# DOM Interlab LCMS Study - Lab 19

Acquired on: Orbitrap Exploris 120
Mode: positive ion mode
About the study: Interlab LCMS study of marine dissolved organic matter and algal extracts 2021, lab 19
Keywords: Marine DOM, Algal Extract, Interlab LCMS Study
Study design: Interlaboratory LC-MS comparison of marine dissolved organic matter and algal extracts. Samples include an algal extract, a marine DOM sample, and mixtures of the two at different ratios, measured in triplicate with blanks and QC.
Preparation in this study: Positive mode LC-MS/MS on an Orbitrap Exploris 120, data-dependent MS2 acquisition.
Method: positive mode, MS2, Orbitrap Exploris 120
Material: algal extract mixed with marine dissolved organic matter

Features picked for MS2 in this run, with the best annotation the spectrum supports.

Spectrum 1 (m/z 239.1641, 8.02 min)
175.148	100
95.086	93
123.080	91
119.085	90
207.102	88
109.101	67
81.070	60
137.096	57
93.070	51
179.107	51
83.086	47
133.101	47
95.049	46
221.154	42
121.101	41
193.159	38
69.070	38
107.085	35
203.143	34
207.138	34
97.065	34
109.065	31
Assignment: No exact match. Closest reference: Walleminone, C=C1CC(O)C(O)C(C)C(=O)CC2C1CC2(C)C ([M+H]+ 253.1798), shifted by -14.0157 (-CH2). So [M+H]+ of C14H22O3. Treat the relationship as a lead only.
Assigned peaks: 69.070 = C5H9+ (loss of C9H14O3); 81.070 = C6H9+ (loss of C8H14O3); 83.086 = C6H11+ (loss of C8H12O3); 93.070 = C7H9+ (loss of C7H14O3); 95.049 = C6H7O+ (loss of C8H16O2); 95.086 = C7H11+ (loss of C7H12O3); 97.065 = C6H9O+ (loss of C8H14O2); 107.085 = C8H11+ (loss of C6H12O3); 109.065 = C7H9O+ (loss of C7H14O2); 109.101 = C8H13+ (loss of C6H10O3); 119.085 = C9H11+ (loss of C5H12O3); 133.101 = C10H13+ (loss of C4H10O3); 175.148 = C13H19+ (loss of CH2O2 + H2O); 179.107 = C11H15O2+ (loss of C3H8O); 203.143 = C14H19O+ (loss of 2 H2O); 221.154 = C14H21O2+ (loss of H2O)

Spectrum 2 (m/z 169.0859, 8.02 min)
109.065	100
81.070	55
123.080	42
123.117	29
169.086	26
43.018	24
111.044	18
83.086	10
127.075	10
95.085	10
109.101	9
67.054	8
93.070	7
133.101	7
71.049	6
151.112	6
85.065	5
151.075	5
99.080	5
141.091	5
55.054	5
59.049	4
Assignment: The ion is C9H13O3+. (p = 0.99).
Assigned peaks: 43.018 = C2H3O+ (loss of C7H10O2); 55.054 = C4H7+ (loss of C5H6O3); 59.049 = C3H7O+ (loss of C6H6O2); 67.054 = C5H7+ (loss of C4H6O3); 71.049 = C4H7O+ (loss of C5H6O2); 81.070 = C6H9+ (loss of C3H4O3); 83.086 = C6H11+ (loss of C3H2O3); 85.065 = C5H9O+ (loss of C4H4O2); 93.070 = C7H9+ (loss of C2H4O3); 95.085 = C7H11+ (loss of C2H2O3); 99.080 = C6H11O+ (loss of C3H2O2); 109.065 = C7H9O+ (loss of C2H4O2); 111.044 = C6H7O2+ (loss of C3H6O); 127.075 = C7H11O2+ (loss of C2H2O); 141.091 = C8H13O2+ (loss of CO); 151.075 = C9H11O2+ (loss of H2O); 169.086 = C9H13O3+ precursor

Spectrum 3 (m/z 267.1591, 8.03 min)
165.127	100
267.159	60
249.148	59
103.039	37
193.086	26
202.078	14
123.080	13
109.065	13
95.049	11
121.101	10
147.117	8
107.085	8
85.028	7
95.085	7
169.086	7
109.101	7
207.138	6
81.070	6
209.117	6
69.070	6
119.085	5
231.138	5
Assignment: The ion is C15H23O4+. (p = 1.00).
Assigned peaks: 69.070 = C5H9+ (loss of C10H14O4); 81.070 = C6H9+ (loss of C9H14O4); 85.028 = C4H5O2+ (loss of C11H18O2); 95.049 = C6H7O+ (loss of C9H16O3); 95.085 = C7H11+ (loss of C8H12O4); 103.039 = C4H7O3+ (loss of C11H16O); 107.085 = C8H11+ (loss of C7H12O4); 109.065 = C7H9O+ (loss of C8H14O3); 109.101 = C8H13+ (loss of C7H10O4); 119.085 = C9H11+ (loss of C6H12O4); 147.117 = C11H15+ (loss of C4H8O4); 165.127 = C11H17O+ (loss of C4H6O3); 169.086 = C9H13O3+ (loss of C6H10O); 193.086 = C11H13O3+ (loss of C4H10O); 207.138 = C13H19O2+ (loss of C2H4O2); 209.117 = C12H17O3+ (loss of C3H6O); 231.138 = C15H19O2+ (loss of 2 H2O); 249.148 = C15H21O3+ (loss of H2O); 267.159 = C15H23O4+ precursor

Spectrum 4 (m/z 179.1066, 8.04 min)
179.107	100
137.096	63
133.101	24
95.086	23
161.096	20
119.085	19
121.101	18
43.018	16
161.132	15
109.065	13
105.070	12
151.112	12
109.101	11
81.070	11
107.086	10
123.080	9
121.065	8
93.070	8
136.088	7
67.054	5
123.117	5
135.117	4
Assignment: The ion is C11H15O2+. Class: Organooxygen compounds. (p = 1.00) May be an in-source fragment of 1.
Assigned peaks: 43.018 = C2H3O+ (loss of C9H12O); 67.054 = C5H7+ (loss of C6H8O2); 81.070 = C6H9+ (loss of C5H6O2); 93.070 = C7H9+ (loss of C4H6O2); 95.086 = C7H11+ (loss of C4H4O2); 105.070 = C8H9+ (loss of C3H6O2); 107.086 = C8H11+ (loss of C3H4O2); 109.065 = C7H9O+ (loss of C4H6O); 109.101 = C8H13+ (loss of C3H2O2); 119.085 = C9H11+ (loss of C2H4O2); 121.065 = C8H9O+ (loss of C3H6O); 133.101 = C10H13+ (loss of CH2O2); 135.117 = C10H15+ (loss of CO2); 136.088 = C9H12O+•; 151.112 = C10H15O+ (loss of CO); 161.096 = C11H13O+ (loss of H2O); 179.107 = C11H15O2+ precursor

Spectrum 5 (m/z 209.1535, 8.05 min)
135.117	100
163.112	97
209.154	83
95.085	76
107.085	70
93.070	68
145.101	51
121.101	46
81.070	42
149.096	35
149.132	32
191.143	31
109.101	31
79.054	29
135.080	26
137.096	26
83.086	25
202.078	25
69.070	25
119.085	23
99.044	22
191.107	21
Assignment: The ion is C13H21O2+. (p = 1.00).
Assigned peaks: 69.070 = C5H9+ (loss of C8H12O2); 79.054 = C6H7+ (loss of C7H14O2); 81.070 = C6H9+ (loss of C7H12O2); 83.086 = C6H11+ (loss of C7H10O2); 93.070 = C7H9+ (loss of C6H12O2); 95.085 = C7H11+ (loss of C6H10O2); 99.044 = C5H7O2+ (loss of C8H14); 107.085 = C8H11+ (loss of C5H10O2); 109.101 = C8H13+ (loss of C5H8O2); 119.085 = C9H11+ (loss of C4H10O2); 135.080 = C9H11O+ (loss of C4H10O); 135.117 = C10H15+ (loss of C3H6O2); 145.101 = C11H13+ (loss of C2H8O2); 149.096 = C10H13O+ (loss of C3H8O); 149.132 = C11H17+ (loss of C2H4O2); 163.112 = C11H15O+ (loss of C2H6O); 191.143 = C13H19O+ (loss of H2O); 209.154 = C13H21O2+ precursor

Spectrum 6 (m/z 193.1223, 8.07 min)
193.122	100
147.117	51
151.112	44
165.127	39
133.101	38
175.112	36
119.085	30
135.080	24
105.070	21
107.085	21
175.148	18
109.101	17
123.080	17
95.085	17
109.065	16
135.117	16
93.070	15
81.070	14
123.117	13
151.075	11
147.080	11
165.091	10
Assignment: The ion is C12H17O2+. (p = 1.00).
Assigned peaks: 81.070 = C6H9+ (loss of C6H8O2); 93.070 = C7H9+ (loss of C5H8O2); 95.085 = C7H11+ (loss of C5H6O2); 105.070 = C8H9+ (loss of C4H8O2); 107.085 = C8H11+ (loss of C4H6O2); 109.065 = C7H9O+ (loss of C5H8O); 109.101 = C8H13+ (loss of C4H4O2); 119.085 = C9H11+ (loss of C3H6O2); 133.101 = C10H13+ (loss of C2H4O2); 135.080 = C9H11O+ (loss of C3H6O); 135.117 = C10H15+ (loss of C2H2O2); 147.080 = C10H11O+ (loss of C2H6O); 147.117 = C11H15+ (loss of CH2O2); 151.075 = C9H11O2+ (loss of C3H6); 151.112 = C10H15O+ (loss of C2H2O); 165.091 = C10H13O2+ (loss of C2H4); 165.127 = C11H17O+ (loss of CO); 175.112 = C12H15O+ (loss of H2O); 193.122 = C12H17O2+ precursor

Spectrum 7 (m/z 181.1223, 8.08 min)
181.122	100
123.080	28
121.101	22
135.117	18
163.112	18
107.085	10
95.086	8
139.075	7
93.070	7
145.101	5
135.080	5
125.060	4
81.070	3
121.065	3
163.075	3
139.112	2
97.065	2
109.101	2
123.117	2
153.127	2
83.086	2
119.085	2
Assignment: The ion is C11H17O2+. (p = 1.00).
Assigned peaks: 81.070 = C6H9+ (loss of C5H8O2); 83.086 = C6H11+ (loss of C5H6O2); 93.070 = C7H9+ (loss of C4H8O2); 95.086 = C7H11+ (loss of C4H6O2); 97.065 = C6H9O+ (loss of C5H8O); 107.085 = C8H11+ (loss of C3H6O2); 109.101 = C8H13+ (loss of C3H4O2); 119.085 = C9H11+ (loss of C2H6O2); 121.065 = C8H9O+ (loss of C3H8O); 125.060 = C7H9O2+ (loss of C4H8); 135.080 = C9H11O+ (loss of C2H6O); 135.117 = C10H15+ (loss of CH2O2); 139.075 = C8H11O2+ (loss of C3H6); 139.112 = C9H15O+ (loss of C2H2O); 145.101 = C11H13+ (loss of 2 H2O); 153.127 = C10H17O+ (loss of CO); 163.112 = C11H15O+ (loss of H2O); 181.122 = C11H17O2+ precursor

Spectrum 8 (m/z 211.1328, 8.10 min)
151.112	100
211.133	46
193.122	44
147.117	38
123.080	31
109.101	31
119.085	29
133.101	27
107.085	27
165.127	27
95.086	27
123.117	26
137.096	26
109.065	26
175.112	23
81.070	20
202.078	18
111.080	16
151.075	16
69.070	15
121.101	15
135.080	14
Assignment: Likely formula C12H18O3 ([M+H]+, ion C12H19O3+). (p = 0.84).
Assigned peaks: 69.070 = C5H9+ (loss of C7H10O3); 81.070 = C6H9+ (loss of C6H10O3); 95.086 = C7H11+ (loss of C5H8O3); 107.085 = C8H11+ (loss of C4H8O3); 109.065 = C7H9O+ (loss of C5H10O2); 109.101 = C8H13+ (loss of C4H6O3); 111.080 = C7H11O+ (loss of C5H8O2); 119.085 = C9H11+ (loss of C3H8O3); 133.101 = C10H13+ (loss of C2H6O3); 135.080 = C9H11O+ (loss of C3H8O2); 147.117 = C11H15+ (loss of CH2O2 + H2O); 151.075 = C9H11O2+ (loss of C3H8O); 151.112 = C10H15O+ (loss of C2H4O2); 165.127 = C11H17O+ (loss of CH2O2); 175.112 = C12H15O+ (loss of 2 H2O); 193.122 = C12H17O2+ (loss of H2O); 211.133 = C12H19O3+ precursor

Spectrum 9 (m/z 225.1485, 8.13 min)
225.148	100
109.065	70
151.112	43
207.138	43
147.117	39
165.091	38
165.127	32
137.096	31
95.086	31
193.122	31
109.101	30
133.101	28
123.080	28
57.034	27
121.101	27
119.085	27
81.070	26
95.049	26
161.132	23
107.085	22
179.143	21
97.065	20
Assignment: Likely formula C13H20O3 ([M+H]+, ion C13H21O3+). (p = 0.70).
Assigned peaks: 57.034 = C3H5O+ (loss of C10H16O2); 81.070 = C6H9+ (loss of C7H12O3); 95.049 = C6H7O+ (loss of C7H14O2); 95.086 = C7H11+ (loss of C6H10O3); 97.065 = C6H9O+ (loss of C7H12O2); 107.085 = C8H11+ (loss of C5H10O3); 109.065 = C7H9O+ (loss of C6H12O2); 109.101 = C8H13+ (loss of C5H8O3); 119.085 = C9H11+ (loss of C4H10O3); 133.101 = C10H13+ (loss of C3H8O3); 147.117 = C11H15+ (loss of C2H6O3); 151.112 = C10H15O+ (loss of C3H6O2); 161.132 = C12H17+ (loss of CH2O2 + H2O); 165.091 = C10H13O2+ (loss of C3H8O); 165.127 = C11H17O+ (loss of C2H4O2); 179.143 = C12H19O+ (loss of CH2O2); 193.122 = C12H17O2+ (loss of CH4O); 207.138 = C13H19O2+ (loss of H2O); 225.148 = C13H21O3+ precursor

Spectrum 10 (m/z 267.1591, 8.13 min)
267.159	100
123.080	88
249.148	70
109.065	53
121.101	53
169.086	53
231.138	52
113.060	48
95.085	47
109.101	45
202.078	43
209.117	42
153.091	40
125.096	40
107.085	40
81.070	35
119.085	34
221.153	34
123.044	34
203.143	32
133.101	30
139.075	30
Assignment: The ion is C15H23O4+. (p = 1.00).
Assigned peaks: 81.070 = C6H9+ (loss of C9H14O4); 95.085 = C7H11+ (loss of C8H12O4); 107.085 = C8H11+ (loss of C7H12O4); 109.065 = C7H9O+ (loss of C8H14O3); 109.101 = C8H13+ (loss of C7H10O4); 113.060 = C6H9O2+ (loss of C9H14O2); 119.085 = C9H11+ (loss of C6H12O4); 123.044 = C7H7O2+ (loss of C8H16O2); 125.096 = C8H13O+ (loss of C7H10O3); 133.101 = C10H13+ (loss of C5H10O4); 139.075 = C8H11O2+ (loss of C7H12O2); 153.091 = C9H13O2+ (loss of C6H10O2); 169.086 = C9H13O3+ (loss of C6H10O); 203.143 = C14H19O+ (loss of CH2O2 + H2O); 209.117 = C12H17O3+ (loss of C3H6O); 221.153 = C14H21O2+ (loss of CH2O2); 231.138 = C15H19O2+ (loss of 2 H2O); 249.148 = C15H21O3+ (loss of H2O); 267.159 = C15H23O4+ precursor

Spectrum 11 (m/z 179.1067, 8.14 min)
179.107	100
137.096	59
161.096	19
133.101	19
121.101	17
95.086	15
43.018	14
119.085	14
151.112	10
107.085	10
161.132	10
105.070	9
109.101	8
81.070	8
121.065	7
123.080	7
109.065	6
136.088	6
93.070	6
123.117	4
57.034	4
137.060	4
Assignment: The ion is C11H15O2+. Class: Organooxygen compounds. (p = 1.00).
Assigned peaks: 43.018 = C2H3O+ (loss of C9H12O); 57.034 = C3H5O+ (loss of C8H10O); 81.070 = C6H9+ (loss of C5H6O2); 93.070 = C7H9+ (loss of C4H6O2); 95.086 = C7H11+ (loss of C4H4O2); 105.070 = C8H9+ (loss of C3H6O2); 107.085 = C8H11+ (loss of C3H4O2); 109.065 = C7H9O+ (loss of C4H6O); 109.101 = C8H13+ (loss of C3H2O2); 119.085 = C9H11+ (loss of C2H4O2); 121.065 = C8H9O+ (loss of C3H6O); 133.101 = C10H13+ (loss of CH2O2); 136.088 = C9H12O+•; 137.060 = C8H9O2+ (loss of C3H6); 151.112 = C10H15O+ (loss of CO); 161.096 = C11H13O+ (loss of H2O); 179.107 = C11H15O2+ precursor

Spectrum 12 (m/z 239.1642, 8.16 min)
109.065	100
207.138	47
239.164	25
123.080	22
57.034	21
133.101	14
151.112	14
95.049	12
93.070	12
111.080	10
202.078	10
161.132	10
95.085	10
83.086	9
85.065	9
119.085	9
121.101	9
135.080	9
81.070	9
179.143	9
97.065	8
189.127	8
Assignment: The ion is C14H23O3+. (p = 1.00).
Assigned peaks: 57.034 = C3H5O+ (loss of C11H18O2); 81.070 = C6H9+ (loss of C8H14O3); 83.086 = C6H11+ (loss of C8H12O3); 85.065 = C5H9O+ (loss of C9H14O2); 93.070 = C7H9+ (loss of C7H14O3); 95.049 = C6H7O+ (loss of C8H16O2); 95.085 = C7H11+ (loss of C7H12O3); 97.065 = C6H9O+ (loss of C8H14O2); 109.065 = C7H9O+ (loss of C7H14O2); 111.080 = C7H11O+ (loss of C7H12O2); 119.085 = C9H11+ (loss of C5H12O3); 133.101 = C10H13+ (loss of C4H10O3); 135.080 = C9H11O+ (loss of C5H12O2); 151.112 = C10H15O+ (loss of C4H8O2); 161.132 = C12H17+ (loss of C2H6O3); 179.143 = C12H19O+ (loss of C2H4O2); 189.127 = C13H17O+ (loss of CH6O2); 207.138 = C13H19O2+ (loss of CH4O); 239.164 = C14H23O3+ precursor

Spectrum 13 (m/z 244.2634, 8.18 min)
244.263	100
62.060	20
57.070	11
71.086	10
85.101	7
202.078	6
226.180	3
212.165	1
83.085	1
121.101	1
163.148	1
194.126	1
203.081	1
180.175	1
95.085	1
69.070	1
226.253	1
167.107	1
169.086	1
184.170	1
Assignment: Likely formula C15H33NO ([M+H]+, ion C15H34NO+). (p = 0.96).
Assigned peaks: 57.070 = C4H9+ (loss of C11H25NO); 62.060 = C2H8NO+ (loss of C13H26); 71.086 = C5H11+ (loss of C10H23NO); 83.085 = C6H11+ (loss of C9H23NO); 85.101 = C6H13+ (loss of C9H21NO); 244.263 = C15H34NO+ precursor
Chance of each structure for C15H33NO [M+H]+: 2-(tridecan-2-ylamino)ethanol, CCCCCCCCCCCC(C)NCCO, p=0.15; none of these, p=0.85

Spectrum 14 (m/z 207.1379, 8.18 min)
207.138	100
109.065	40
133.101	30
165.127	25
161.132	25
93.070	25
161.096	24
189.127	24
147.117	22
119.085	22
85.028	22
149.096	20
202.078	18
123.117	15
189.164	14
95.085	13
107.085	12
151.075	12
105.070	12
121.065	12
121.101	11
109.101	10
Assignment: The ion is C13H19O2+. (p = 1.00) Co-elutes with 9, which gives this ion as a fragment: possibly formed in the source.
Assigned peaks: 85.028 = C4H5O2+ (loss of C9H14); 93.070 = C7H9+ (loss of C6H10O2); 95.085 = C7H11+ (loss of C6H8O2); 105.070 = C8H9+ (loss of C5H10O2); 107.085 = C8H11+ (loss of C5H8O2); 109.065 = C7H9O+ (loss of C6H10O); 109.101 = C8H13+ (loss of C5H6O2); 119.085 = C9H11+ (loss of C4H8O2); 121.065 = C8H9O+ (loss of C5H10O); 133.101 = C10H13+ (loss of C3H6O2); 147.117 = C11H15+ (loss of C2H4O2); 149.096 = C10H13O+ (loss of C3H6O); 151.075 = C9H11O2+ (loss of C4H8); 161.096 = C11H13O+ (loss of C2H6O); 161.132 = C12H17+ (loss of CH2O2); 165.127 = C11H17O+ (loss of C2H2O); 189.127 = C13H17O+ (loss of H2O); 207.138 = C13H19O2+ precursor

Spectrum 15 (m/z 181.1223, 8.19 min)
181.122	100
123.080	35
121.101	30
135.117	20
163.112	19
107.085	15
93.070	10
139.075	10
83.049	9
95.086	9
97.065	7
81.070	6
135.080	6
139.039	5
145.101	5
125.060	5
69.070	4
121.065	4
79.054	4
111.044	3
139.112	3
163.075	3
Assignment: The ion is C11H17O2+. (p = 1.00).
Assigned peaks: 69.070 = C5H9+ (loss of C6H8O2); 79.054 = C6H7+ (loss of C5H10O2); 81.070 = C6H9+ (loss of C5H8O2); 83.049 = C5H7O+ (loss of C6H10O); 93.070 = C7H9+ (loss of C4H8O2); 95.086 = C7H11+ (loss of C4H6O2); 97.065 = C6H9O+ (loss of C5H8O); 107.085 = C8H11+ (loss of C3H6O2); 111.044 = C6H7O2+ (loss of C5H10); 121.065 = C8H9O+ (loss of C3H8O); 125.060 = C7H9O2+ (loss of C4H8); 135.080 = C9H11O+ (loss of C2H6O); 135.117 = C10H15+ (loss of CH2O2); 139.075 = C8H11O2+ (loss of C3H6); 139.112 = C9H15O+ (loss of C2H2O); 145.101 = C11H13+ (loss of 2 H2O); 163.112 = C11H15O+ (loss of H2O); 181.122 = C11H17O2+ precursor

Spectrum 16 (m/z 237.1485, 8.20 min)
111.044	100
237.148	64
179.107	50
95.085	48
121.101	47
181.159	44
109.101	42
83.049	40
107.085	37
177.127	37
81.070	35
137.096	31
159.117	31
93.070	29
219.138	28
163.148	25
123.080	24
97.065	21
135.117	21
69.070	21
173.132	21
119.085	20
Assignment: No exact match. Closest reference: Dihydroartemisinin, CC1CCC2C(C)C(O)OC3OC4(C)CCC1C32OO4 ([M+H-2H2O]+ 249.1485), shifted by -12.0000 (-C). Ion formula C14H21O3+. The link is tentative.
Assigned peaks: 69.070 = C5H9+ (loss of C9H12O3); 81.070 = C6H9+ (loss of C8H12O3); 83.049 = C5H7O+ (loss of C9H14O2); 93.070 = C7H9+ (loss of C7H12O3); 95.085 = C7H11+ (loss of C7H10O3); 97.065 = C6H9O+ (loss of C8H12O2); 107.085 = C8H11+ (loss of C6H10O3); 109.101 = C8H13+ (loss of C6H8O3); 119.085 = C9H11+ (loss of C5H10O3); 135.117 = C10H15+ (loss of C4H6O3); 159.117 = C12H15+ (loss of C2H6O3); 163.148 = C12H19+ (loss of C2H2O3); 173.132 = C13H17+ (loss of CH2O2 + H2O); 177.127 = C12H17O+ (loss of C2H4O2); 179.107 = C11H15O2+ (loss of C3H6O); 219.138 = C14H19O2+ (loss of H2O); 237.148 = C14H21O3+ precursor

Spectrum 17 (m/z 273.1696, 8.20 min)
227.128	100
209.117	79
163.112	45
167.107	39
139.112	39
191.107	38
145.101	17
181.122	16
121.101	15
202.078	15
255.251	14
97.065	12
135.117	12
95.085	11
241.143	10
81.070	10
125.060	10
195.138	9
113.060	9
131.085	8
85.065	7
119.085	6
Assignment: Likely formula C14H24O5 ([M+H]+, ion C14H25O5+). (p = 0.99).
Assigned peaks: 81.070 = C6H9+ (loss of C8H16O5); 85.065 = C5H9O+ (loss of C9H16O4); 95.085 = C7H11+ (loss of C7H14O5); 97.065 = C6H9O+ (loss of C8H16O4); 113.060 = C6H9O2+ (loss of C8H16O3); 119.085 = C9H11+ (loss of C5H14O5); 125.060 = C7H9O2+ (loss of C7H16O3); 131.085 = C10H11+ (loss of C4H14O5); 135.117 = C10H15+ (loss of C4H10O5); 139.112 = C9H15O+ (loss of C5H10O4); 145.101 = C11H13+ (loss of C3H12O5); 163.112 = C11H15O+ (loss of C3H10O4); 167.107 = C10H15O2+ (loss of C4H10O3); 181.122 = C11H17O2+ (loss of C3H8O3); 191.107 = C12H15O2+ (loss of C2H10O3); 195.138 = C12H19O2+ (loss of C2H6O3); 209.117 = C12H17O3+ (loss of C2H8O2); 227.128 = C12H19O4+ (loss of C2H6O); 241.143 = C13H21O4+ (loss of CH4O)

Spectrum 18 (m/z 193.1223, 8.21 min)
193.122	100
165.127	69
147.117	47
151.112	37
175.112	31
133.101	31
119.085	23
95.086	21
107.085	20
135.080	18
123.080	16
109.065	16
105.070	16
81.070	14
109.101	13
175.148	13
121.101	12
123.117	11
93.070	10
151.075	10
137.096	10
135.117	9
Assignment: The ion is C12H17O2+. (p = 1.00).
Assigned peaks: 81.070 = C6H9+ (loss of C6H8O2); 93.070 = C7H9+ (loss of C5H8O2); 95.086 = C7H11+ (loss of C5H6O2); 105.070 = C8H9+ (loss of C4H8O2); 107.085 = C8H11+ (loss of C4H6O2); 109.065 = C7H9O+ (loss of C5H8O); 109.101 = C8H13+ (loss of C4H4O2); 119.085 = C9H11+ (loss of C3H6O2); 133.101 = C10H13+ (loss of C2H4O2); 135.080 = C9H11O+ (loss of C3H6O); 135.117 = C10H15+ (loss of C2H2O2); 147.117 = C11H15+ (loss of CH2O2); 151.075 = C9H11O2+ (loss of C3H6); 151.112 = C10H15O+ (loss of C2H2O); 165.127 = C11H17O+ (loss of CO); 175.112 = C12H15O+ (loss of H2O); 193.122 = C12H17O2+ precursor

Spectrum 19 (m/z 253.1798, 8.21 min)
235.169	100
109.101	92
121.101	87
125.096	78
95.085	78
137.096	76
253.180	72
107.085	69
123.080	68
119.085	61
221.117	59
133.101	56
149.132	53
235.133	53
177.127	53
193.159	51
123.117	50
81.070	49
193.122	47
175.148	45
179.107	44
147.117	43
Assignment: The ion is C15H25O3+. (p = 1.00).
Assigned peaks: 81.070 = C6H9+ (loss of C9H16O3); 95.085 = C7H11+ (loss of C8H14O3); 107.085 = C8H11+ (loss of C7H14O3); 109.101 = C8H13+ (loss of C7H12O3); 119.085 = C9H11+ (loss of C6H14O3); 125.096 = C8H13O+ (loss of C7H12O2); 133.101 = C10H13+ (loss of C5H12O3); 147.117 = C11H15+ (loss of C4H10O3); 149.132 = C11H17+ (loss of C4H8O3); 175.148 = C13H19+ (loss of C2H6O3); 177.127 = C12H17O+ (loss of C3H8O2); 179.107 = C11H15O2+ (loss of C4H10O); 193.122 = C12H17O2+ (loss of C3H8O); 193.159 = C13H21O+ (loss of C2H4O2); 235.169 = C15H23O2+ (loss of H2O); 253.180 = C15H25O3+ precursor

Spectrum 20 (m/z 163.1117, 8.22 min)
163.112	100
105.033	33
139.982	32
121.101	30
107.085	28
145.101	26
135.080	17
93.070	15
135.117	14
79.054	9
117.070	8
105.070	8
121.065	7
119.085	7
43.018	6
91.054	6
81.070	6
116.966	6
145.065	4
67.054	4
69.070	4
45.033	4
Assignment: The ion is C11H15O+. (p = 1.00).
Assigned peaks: 43.018 = C2H3O+ (loss of C9H12); 45.033 = C2H5O+ (loss of C9H10); 67.054 = C5H7+ (loss of C6H8O); 69.070 = C5H9+ (loss of C6H6O); 79.054 = C6H7+ (loss of C5H8O); 81.070 = C6H9+ (loss of C5H6O); 91.054 = C7H7+ (loss of C4H8O); 93.070 = C7H9+ (loss of C4H6O); 105.033 = C7H5O+ (loss of C4H10); 105.070 = C8H9+ (loss of C3H6O); 107.085 = C8H11+ (loss of C3H4O); 117.070 = C9H9+ (loss of C2H6O); 119.085 = C9H11+ (loss of C2H4O); 121.065 = C8H9O+ (loss of C3H6); 135.080 = C9H11O+ (loss of C2H4); 135.117 = C10H15+ (loss of CO); 145.101 = C11H13+ (loss of H2O); 163.112 = C11H15O+ precursor

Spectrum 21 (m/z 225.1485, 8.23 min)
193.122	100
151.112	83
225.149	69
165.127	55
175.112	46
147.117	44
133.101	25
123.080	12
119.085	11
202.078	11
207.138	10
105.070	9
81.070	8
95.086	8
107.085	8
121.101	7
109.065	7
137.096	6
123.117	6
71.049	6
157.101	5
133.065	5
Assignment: The ion is C13H21O3+. (p = 1.00).
Assigned peaks: 71.049 = C4H7O+ (loss of C9H14O2); 81.070 = C6H9+ (loss of C7H12O3); 95.086 = C7H11+ (loss of C6H10O3); 105.070 = C8H9+ (loss of C5H12O3); 107.085 = C8H11+ (loss of C5H10O3); 109.065 = C7H9O+ (loss of C6H12O2); 119.085 = C9H11+ (loss of C4H10O3); 133.101 = C10H13+ (loss of C3H8O3); 147.117 = C11H15+ (loss of C2H6O3); 151.112 = C10H15O+ (loss of C3H6O2); 157.101 = C12H13+ (loss of CH8O3); 165.127 = C11H17O+ (loss of C2H4O2); 175.112 = C12H15O+ (loss of CH6O2); 193.122 = C12H17O2+ (loss of CH4O); 207.138 = C13H19O2+ (loss of H2O); 225.149 = C13H21O3+ precursor

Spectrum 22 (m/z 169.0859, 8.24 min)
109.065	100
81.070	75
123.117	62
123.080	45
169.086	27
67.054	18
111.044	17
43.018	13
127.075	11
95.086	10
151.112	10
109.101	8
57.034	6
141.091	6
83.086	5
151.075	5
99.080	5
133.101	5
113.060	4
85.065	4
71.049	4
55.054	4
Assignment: The ion is C9H13O3+. (p = 0.99).
Assigned peaks: 43.018 = C2H3O+ (loss of C7H10O2); 57.034 = C3H5O+ (loss of C6H8O2); 67.054 = C5H7+ (loss of C4H6O3); 81.070 = C6H9+ (loss of C3H4O3); 83.086 = C6H11+ (loss of C3H2O3); 95.086 = C7H11+ (loss of C2H2O3); 99.080 = C6H11O+ (loss of C3H2O2); 109.065 = C7H9O+ (loss of C2H4O2); 111.044 = C6H7O2+ (loss of C3H6O); 113.060 = C6H9O2+ (loss of C3H4O); 127.075 = C7H11O2+ (loss of C2H2O); 141.091 = C8H13O2+ (loss of CO); 151.075 = C9H11O2+ (loss of H2O); 169.086 = C9H13O3+ precursor

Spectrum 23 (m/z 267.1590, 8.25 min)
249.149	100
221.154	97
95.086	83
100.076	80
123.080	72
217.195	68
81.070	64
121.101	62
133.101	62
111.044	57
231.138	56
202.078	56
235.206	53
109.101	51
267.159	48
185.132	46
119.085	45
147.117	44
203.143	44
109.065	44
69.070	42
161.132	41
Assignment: The ion is C15H23O4+. (p = 0.99).
Assigned peaks: 69.070 = C5H9+ (loss of C10H14O4); 81.070 = C6H9+ (loss of C9H14O4); 95.086 = C7H11+ (loss of C8H12O4); 109.065 = C7H9O+ (loss of C8H14O3); 109.101 = C8H13+ (loss of C7H10O4); 111.044 = C6H7O2+ (loss of C9H16O2); 119.085 = C9H11+ (loss of C6H12O4); 133.101 = C10H13+ (loss of C5H10O4); 147.117 = C11H15+ (loss of C4H8O4); 161.132 = C12H17+ (loss of C3H6O4); 185.132 = C14H17+ (loss of CH6O4); 203.143 = C14H19O+ (loss of CH2O2 + H2O); 221.154 = C14H21O2+ (loss of CH2O2); 231.138 = C15H19O2+ (loss of 2 H2O); 249.149 = C15H21O3+ (loss of H2O); 267.159 = C15H23O4+ precursor

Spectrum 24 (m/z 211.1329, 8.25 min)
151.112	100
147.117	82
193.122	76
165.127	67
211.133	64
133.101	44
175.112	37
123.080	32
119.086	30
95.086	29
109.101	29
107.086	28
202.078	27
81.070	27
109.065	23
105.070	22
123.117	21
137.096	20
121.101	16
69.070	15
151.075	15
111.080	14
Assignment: Likely formula C12H18O3 ([M+H]+, ion C12H19O3+). (p = 0.83).
Assigned peaks: 69.070 = C5H9+ (loss of C7H10O3); 81.070 = C6H9+ (loss of C6H10O3); 95.086 = C7H11+ (loss of C5H8O3); 105.070 = C8H9+ (loss of C4H10O3); 107.086 = C8H11+ (loss of C4H8O3); 109.065 = C7H9O+ (loss of C5H10O2); 109.101 = C8H13+ (loss of C4H6O3); 111.080 = C7H11O+ (loss of C5H8O2); 119.086 = C9H11+ (loss of C3H8O3); 133.101 = C10H13+ (loss of C2H6O3); 147.117 = C11H15+ (loss of CH2O2 + H2O); 151.075 = C9H11O2+ (loss of C3H8O); 151.112 = C10H15O+ (loss of C2H4O2); 165.127 = C11H17O+ (loss of CH2O2); 175.112 = C12H15O+ (loss of 2 H2O); 193.122 = C12H17O2+ (loss of H2O); 211.133 = C12H19O3+ precursor

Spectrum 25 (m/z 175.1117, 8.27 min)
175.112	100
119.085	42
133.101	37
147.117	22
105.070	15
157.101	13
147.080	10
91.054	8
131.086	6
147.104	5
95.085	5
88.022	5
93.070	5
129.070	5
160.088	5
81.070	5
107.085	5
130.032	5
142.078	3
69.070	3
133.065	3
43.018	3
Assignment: The ion is C12H15O+. (p = 1.00).
Assigned peaks: 43.018 = C2H3O+ (loss of C10H12); 69.070 = C5H9+ (loss of C7H6O); 81.070 = C6H9+ (loss of C6H6O); 91.054 = C7H7+ (loss of C5H8O); 93.070 = C7H9+ (loss of C5H6O); 95.085 = C7H11+ (loss of C5H4O); 105.070 = C8H9+ (loss of C4H6O); 107.085 = C8H11+ (loss of C4H4O); 119.085 = C9H11+ (loss of C3H4O); 129.070 = C10H9+ (loss of C2H6O); 131.086 = C10H11+ (loss of C2H4O); 133.065 = C9H9O+ (loss of C3H6); 133.101 = C10H13+ (loss of C2H2O); 147.080 = C10H11O+ (loss of C2H4); 147.117 = C11H15+ (loss of CO); 157.101 = C12H13+ (loss of H2O); 160.088 = C11H12O+•; 175.112 = C12H15O+ precursor
